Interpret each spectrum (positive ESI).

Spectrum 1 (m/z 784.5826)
* 86.097 | 37
* 184.074 | 1000 "C5H15NO4P+"
Interpretation: Ion C44H83NO8P+, likely [M+H]+ of C44H82NO8P; structure open. Class: Glycerophospholipids. Observed at 583 s. Energy setting: 27.5.

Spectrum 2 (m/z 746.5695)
* 86.097 | 32
* 125.000 | 11
* 184.074 | 1000 "C5H15NO4P+"
Interpretation: Ion C41H81NO8P+, likely [M+H]+ of C41H80NO8P; structure open. Class: Glycerophospholipids. Observed at 583 s. Energy setting: 27.5.

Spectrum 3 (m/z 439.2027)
* 307.046 | 541
* 327.079 | 850 "C18H16O4P+"
* 328.843 | 489
* 383.142 | 1000 "C22H24O4P+"
* 407.996 | 482
Interpretation: Composition C26H32O4P+; not identified further. Observed at 607 s. Energy setting: 27.5.
Structure candidates for C26H31O4P [M+H]+, most likely first: bis(2-tert-butylphenyl) phenyl phosphate, CC(C)(C)c1ccccc1OP(=O)(Oc1ccccc1)Oc1ccccc1C(C)(C)C: 37% | bis(4-tert-butylphenyl) phenyl phosphate, CC(C)(C)c1ccc(OP(=O)(Oc2ccccc2)Oc2ccc(C(C)(C)C)cc2)cc1: 36% | (2,3-ditert-butylphenyl) diphenyl phosphate, CC(C)(C)c1cccc(OP(=O)(Oc2ccccc2)Oc2ccccc2)c1C(C)(C)C: 3% | something else: 24%

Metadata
Mass spectrometer: Thermo Q Exactive Orbitrap
Run type: pooled QC
Sample metadata: material: Blood (plasma); chromatography: Reversed phase; Thermo Acclaim C30 (150 x 2.1mm,3um)
Data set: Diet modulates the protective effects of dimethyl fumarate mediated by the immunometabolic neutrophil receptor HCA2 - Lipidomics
